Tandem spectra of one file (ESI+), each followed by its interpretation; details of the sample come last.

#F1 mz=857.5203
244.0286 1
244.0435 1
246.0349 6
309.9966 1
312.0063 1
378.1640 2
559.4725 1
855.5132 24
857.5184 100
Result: No confident match or formula. Eluted at 469 s. CE 20.

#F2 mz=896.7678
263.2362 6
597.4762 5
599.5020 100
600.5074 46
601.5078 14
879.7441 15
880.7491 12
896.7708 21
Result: Lipid: TG 54:6 (C57H98O6, [M+NH4]+). Sum composition; the individual chains are not resolved. Eluted at 477 s. CE 20.
Assigned peaks: 896.7708 = C57H102NO6+ precursor; 879.7441 = C57H99O6+ loss of NH3; 599.5020 = C39H67O4+; 263.2362 = C18H31O+

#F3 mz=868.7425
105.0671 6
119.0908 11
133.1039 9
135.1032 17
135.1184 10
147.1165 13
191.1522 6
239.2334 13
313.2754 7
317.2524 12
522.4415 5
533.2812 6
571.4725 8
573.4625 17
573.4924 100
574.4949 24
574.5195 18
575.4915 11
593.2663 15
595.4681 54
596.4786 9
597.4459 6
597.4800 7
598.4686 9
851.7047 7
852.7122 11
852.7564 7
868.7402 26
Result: Lipid: TG 52:6 (C55H94O6, [M+NH4]+). Eluted at 462 s. CE 20.
Assigned peaks: 868.7402 = C55H98NO6+ precursor; 852.7122 = C54H94NO6+ loss of CH4; 851.7047 = C55H95O6+ loss of NH3; 597.4459 = C38H61O5+; 595.4681 = C39H63O4+; 574.5195 = C37H68NO3+; 573.4924 = C37H65O4+; 571.4725 = C37H63O4+; 313.2754 = C19H37O3+; 147.1165 = C11H15+; 135.1184 = C10H15+; 135.1032 = C6H15O3+

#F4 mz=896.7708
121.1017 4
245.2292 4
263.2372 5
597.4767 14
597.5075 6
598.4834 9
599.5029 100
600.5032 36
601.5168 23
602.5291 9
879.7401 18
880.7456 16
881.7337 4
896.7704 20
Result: Ion formula C57H102NO6+; adduct and structure open. Class: Glycerolipids. (p = 1.00). Eluted at 481 s. CE 20.
Assigned peaks: 896.7704 = C57H102NO6+ precursor; 880.7456 = C56H98NO6+ loss of CH4; 879.7401 = C57H99O6+ loss of NH3; 601.5168 = C39H69O4+; 599.5029 = C39H67O4+; 598.4834 = C38H64NO4+; 597.5075 = C36H69O6+; 263.2372 = C18H31O+; 245.2292 = C18H29+; 121.1017 = C9H13+

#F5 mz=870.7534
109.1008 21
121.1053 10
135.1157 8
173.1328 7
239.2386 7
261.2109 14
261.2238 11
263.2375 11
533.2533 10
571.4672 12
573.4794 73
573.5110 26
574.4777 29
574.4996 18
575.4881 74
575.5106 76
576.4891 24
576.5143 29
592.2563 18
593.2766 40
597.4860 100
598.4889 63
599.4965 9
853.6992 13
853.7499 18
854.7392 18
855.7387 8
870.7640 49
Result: Ion formula C55H100NO6+; adduct and structure open. Class: Glycerolipids. (p = 0.97). Eluted at 479 s. CE 20.
Assigned peaks: 870.7640 = C55H100NO6+ precursor; 598.4889 = C38H64NO4+; 597.4860 = C39H65O4+; 574.4996 = C33H68NO6+; 574.4777 = C36H64NO4+; 573.5110 = C34H69O6+; 571.4672 = C37H63O4+; 263.2375 = C18H31O+; 261.2238 = C18H29O+; 239.2386 = C16H31O+; 173.1328 = C13H17+; 135.1157 = C10H15+; 109.1008 = C8H13+

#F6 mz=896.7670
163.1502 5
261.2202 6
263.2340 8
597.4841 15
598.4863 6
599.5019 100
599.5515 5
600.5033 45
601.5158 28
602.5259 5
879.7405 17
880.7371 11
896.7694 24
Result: Ion formula C57H102NO6+; adduct and structure open. Class: Glycerolipids. (p = 1.00). Eluted at 480 s. CE 20.
Assigned peaks: 896.7694 = C57H102NO6+ precursor; 880.7371 = C56H98NO6+ loss of CH4; 879.7405 = C57H99O6+ loss of NH3; 601.5158 = C39H69O4+; 599.5019 = C39H67O4+; 597.4841 = C39H65O4+; 263.2340 = C18H31O+; 261.2202 = C18H29O+

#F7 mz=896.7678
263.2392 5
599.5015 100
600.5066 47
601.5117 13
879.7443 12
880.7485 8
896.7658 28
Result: Level 3: TG 54:6 | C57H98O6 | [M+NH4]+. Eluted at 476 s. CE 20.
Assigned peaks: 896.7658 = C57H102NO6+ precursor; 879.7443 = C57H99O6+ loss of NH3; 599.5015 = C39H67O4+; 263.2392 = C18H31O+

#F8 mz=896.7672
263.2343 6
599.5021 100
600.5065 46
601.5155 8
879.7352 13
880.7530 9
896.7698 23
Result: [M+NH4]+ of TG 54:6, C57H98O6 (rule-based lipid annotation). Eluted at 476 s. CE 20.
Assigned peaks: 896.7698 = C57H102NO6+ precursor; 879.7352 = C57H99O6+ loss of NH3; 601.5155 = C39H69O4+; 599.5021 = C39H67O4+; 263.2343 = C18H31O+

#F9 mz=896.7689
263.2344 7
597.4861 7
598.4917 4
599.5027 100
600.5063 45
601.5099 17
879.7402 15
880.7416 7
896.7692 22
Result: triacylglycerol; TG 54:6; C57H98O6; [M+NH4]+. Eluted at 478 s. CE 20.
Assigned peaks: 896.7692 = C57H102NO6+ precursor; 879.7402 = C57H99O6+ loss of NH3; 599.5027 = C39H67O4+; 597.4861 = C39H65O4+; 263.2344 = C18H31O+

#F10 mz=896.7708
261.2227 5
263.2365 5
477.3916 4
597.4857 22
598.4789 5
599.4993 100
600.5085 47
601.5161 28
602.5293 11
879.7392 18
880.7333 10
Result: Level 3: TG 54:6 | C57H98O6 | [M+NH4]+. Eluted at 481 s. CE 20.
Assigned peaks: 880.7333 = C56H98NO6+ loss of CH4; 879.7392 = C57H99O6+ loss of NH3; 601.5161 = C39H69O4+; 599.4993 = C39H67O4+; 598.4789 = C38H64NO4+; 597.4857 = C39H65O4+; 477.3916 = C30H53O4+; 263.2365 = C18H31O+; 261.2227 = C18H29O+

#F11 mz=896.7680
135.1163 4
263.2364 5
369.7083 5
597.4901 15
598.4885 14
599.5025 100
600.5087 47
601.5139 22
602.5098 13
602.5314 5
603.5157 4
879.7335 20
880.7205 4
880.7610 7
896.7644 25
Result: [M+NH4]+ of TG 54:6, C57H98O6 (rule-based lipid annotation). Eluted at 481 s. CE 20.
Assigned peaks: 896.7644 = C57H102NO6+ precursor; 602.5314 = C35H72NO6+; 602.5098 = C38H68NO4+; 599.5025 = C39H67O4+; 598.4885 = C38H64NO4+; 597.4901 = C39H65O4+; 263.2364 = C18H31O+; 135.1163 = C10H15+

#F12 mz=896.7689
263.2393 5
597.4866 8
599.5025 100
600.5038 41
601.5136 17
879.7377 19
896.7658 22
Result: Ion formula C57H102NO6+; adduct and structure open. Class: Glycerolipids. (p = 1.00). Eluted at 477 s. CE 20.
Assigned peaks: 896.7658 = C57H102NO6+ precursor; 879.7377 = C57H99O6+ loss of NH3; 601.5136 = C39H69O4+; 599.5025 = C39H67O4+; 597.4866 = C39H65O4+; 263.2393 = C18H31O+

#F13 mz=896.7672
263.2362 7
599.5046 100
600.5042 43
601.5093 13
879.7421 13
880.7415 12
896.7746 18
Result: Ion formula C57H102NO6+; adduct and structure open. Class: Glycerolipids. (p = 1.00). Eluted at 475 s. CE 20.
Assigned peaks: 896.7746 = C57H102NO6+ precursor; 880.7415 = C56H98NO6+ loss of CH4; 879.7421 = C57H99O6+ loss of NH3; 600.5042 = C38H66NO4+; 599.5046 = C39H67O4+; 263.2362 = C18H31O+

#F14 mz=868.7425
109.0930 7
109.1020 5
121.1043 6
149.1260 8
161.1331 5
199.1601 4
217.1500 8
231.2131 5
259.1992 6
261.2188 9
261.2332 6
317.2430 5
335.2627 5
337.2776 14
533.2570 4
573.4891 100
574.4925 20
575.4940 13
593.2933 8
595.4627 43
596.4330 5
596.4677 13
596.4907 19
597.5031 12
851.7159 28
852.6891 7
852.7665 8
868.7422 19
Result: Ion formula C55H98NO6+; adduct and structure open. Class: Glycerolipids. (p = 1.00). Eluted at 462 s. CE 20.
Assigned peaks: 868.7422 = C55H98NO6+ precursor; 851.7159 = C55H95O6+ loss of NH3; 597.5031 = C36H69O6+; 596.4907 = C35H66NO6+; 573.4891 = C37H65O4+; 261.2188 = C18H29O+; 231.2131 = C17H27+; 161.1331 = C12H17+; 109.1020 = C8H13+

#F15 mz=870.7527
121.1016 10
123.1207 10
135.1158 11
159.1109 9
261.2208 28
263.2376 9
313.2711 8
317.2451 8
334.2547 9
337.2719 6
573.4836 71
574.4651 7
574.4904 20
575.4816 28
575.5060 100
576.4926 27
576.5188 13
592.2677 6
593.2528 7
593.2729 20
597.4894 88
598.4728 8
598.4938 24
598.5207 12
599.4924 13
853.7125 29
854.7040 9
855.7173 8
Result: Ion formula C55H100NO6+; adduct and structure open. Class: Glycerolipids. (p = 0.97). Eluted at 479 s. CE 20.
Assigned peaks: 598.5207 = C39H68NO3+; 597.4894 = C39H65O4+; 576.5188 = C33H70NO6+; 576.4926 = C36H66NO4+; 575.5060 = C37H67O4+; 573.4836 = C37H65O4+; 337.2719 = C21H37O3+; 334.2547 = C24H32N+; 317.2451 = C21H33O2+; 313.2711 = C19H37O3+; 263.2376 = C18H31O+; 261.2208 = C18H29O+; 135.1158 = C10H15+; 121.1016 = C9H13+

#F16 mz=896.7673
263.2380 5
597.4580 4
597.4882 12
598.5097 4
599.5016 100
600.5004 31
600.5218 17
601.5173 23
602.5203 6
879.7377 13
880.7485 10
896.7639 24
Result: Ion formula C57H102NO6+; adduct and structure open. Class: Glycerolipids. (p = 1.00). Eluted at 479 s. CE 20.
Assigned peaks: 896.7639 = C57H102NO6+ precursor; 879.7377 = C57H99O6+ loss of NH3; 601.5173 = C39H69O4+; 600.5218 = C35H70NO6+; 600.5004 = C38H66NO4+; 599.5016 = C39H67O4+; 598.5097 = C35H68NO6+; 597.4882 = C39H65O4+; 597.4580 = C38H61O5+; 263.2380 = C18H31O+

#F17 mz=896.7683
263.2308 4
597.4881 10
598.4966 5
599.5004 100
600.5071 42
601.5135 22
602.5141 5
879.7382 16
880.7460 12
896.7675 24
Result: Level 3: TG 54:6 | C57H98O6 | [M+NH4]+. Eluted at 478 s. CE 20.
Assigned peaks: 896.7675 = C57H102NO6+ precursor; 880.7460 = C56H98NO6+ loss of CH4; 879.7382 = C57H99O6+ loss of NH3; 601.5135 = C39H69O4+; 599.5004 = C39H67O4+; 597.4881 = C39H65O4+

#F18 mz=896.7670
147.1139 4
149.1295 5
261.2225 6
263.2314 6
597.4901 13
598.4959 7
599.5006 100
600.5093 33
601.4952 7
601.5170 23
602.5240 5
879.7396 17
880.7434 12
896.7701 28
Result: Level 3: TG 54:6 | C57H98O6 | [M+NH4]+. Eluted at 480 s. CE 20.
Assigned peaks: 896.7701 = C57H102NO6+ precursor; 880.7434 = C56H98NO6+ loss of CH4; 879.7396 = C57H99O6+ loss of NH3; 601.5170 = C39H69O4+; 599.5006 = C39H67O4+; 597.4901 = C39H65O4+; 261.2225 = C18H29O+

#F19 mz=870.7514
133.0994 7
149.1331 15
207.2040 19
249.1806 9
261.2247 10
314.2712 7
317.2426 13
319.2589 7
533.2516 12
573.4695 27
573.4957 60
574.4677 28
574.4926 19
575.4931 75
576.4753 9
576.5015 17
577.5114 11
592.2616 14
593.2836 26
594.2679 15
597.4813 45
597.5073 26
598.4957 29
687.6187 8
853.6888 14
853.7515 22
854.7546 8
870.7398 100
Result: Ion formula C55H100NO6+; adduct and structure open. Class: Glycerolipids. (p = 0.99). Eluted at 480 s. CE 20.
Assigned peaks: 597.5073 = C36H69O6+; 597.4813 = C39H65O4+; 576.5015 = C36H66NO4+; 314.2712 = C18H36NO3+; 149.1331 = C11H17+; 133.0994 = C10H13+

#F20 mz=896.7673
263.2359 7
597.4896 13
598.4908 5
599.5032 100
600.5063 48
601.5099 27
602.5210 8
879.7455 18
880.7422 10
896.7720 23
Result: Ion formula C57H102NO6+; adduct and structure open. Class: Glycerolipids. (p = 1.00). Eluted at 479 s. CE 20.
Assigned peaks: 896.7720 = C57H102NO6+ precursor; 880.7422 = C56H98NO6+ loss of CH4; 879.7455 = C57H99O6+ loss of NH3; 602.5210 = C38H68NO4+; 599.5032 = C39H67O4+; 597.4896 = C39H65O4+; 263.2359 = C18H31O+

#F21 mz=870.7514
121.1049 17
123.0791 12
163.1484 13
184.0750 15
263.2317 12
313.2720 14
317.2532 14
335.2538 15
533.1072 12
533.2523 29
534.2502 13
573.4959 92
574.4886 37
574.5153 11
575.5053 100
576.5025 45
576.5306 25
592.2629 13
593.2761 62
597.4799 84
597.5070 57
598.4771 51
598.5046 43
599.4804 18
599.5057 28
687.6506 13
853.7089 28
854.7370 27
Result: Ion formula C55H100NO6+; adduct and structure open. Class: Glycerolipids. (p = 0.92). Eluted at 480 s. CE 20.
Assigned peaks: 687.6506 = C42H87O6+ loss of C13H13N; 599.5057 = C39H67O4+; 598.5046 = C35H68NO6+; 598.4771 = C38H64NO4+; 597.5070 = C36H69O6+; 576.5306 = C37H70NO3+; 576.5025 = C36H66NO4+; 575.5053 = C37H67O4+; 574.5153 = C37H68NO3+; 574.4886 = C36H64NO4+; 313.2720 = C19H37O3+; 184.0750 = C12H10NO+; 163.1484 = C12H19+; 123.0791 = C8H11O+

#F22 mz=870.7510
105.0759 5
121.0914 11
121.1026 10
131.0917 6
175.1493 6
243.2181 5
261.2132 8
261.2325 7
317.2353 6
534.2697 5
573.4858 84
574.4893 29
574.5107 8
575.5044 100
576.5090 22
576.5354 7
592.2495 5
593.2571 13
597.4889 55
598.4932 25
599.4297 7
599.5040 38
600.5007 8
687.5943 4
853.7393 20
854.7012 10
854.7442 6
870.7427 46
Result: Ion formula C55H100NO6+; adduct and structure open. Class: Glycerolipids. (p = 0.99). Eluted at 473 s. CE 20.
Assigned peaks: 687.5943 = C44H79O5+ loss of C11H21NO; 600.5007 = C38H66NO4+; 599.5040 = C39H67O4+; 597.4889 = C39H65O4+; 576.5354 = C37H70NO3+; 575.5044 = C37H67O4+; 574.5107 = C33H68NO6+; 573.4858 = C37H65O4+; 175.1493 = C13H19+; 121.1026 = C9H13+

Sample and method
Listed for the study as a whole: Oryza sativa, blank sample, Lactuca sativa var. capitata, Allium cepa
MS platform: Waters Xevo G2 Q-Tof
Run details: cultivar: Summer ruge; growth med: soil (promix and vermiculite); organism: Lactuca sativa var. crispa; tissue: leaf, stem
Dataset: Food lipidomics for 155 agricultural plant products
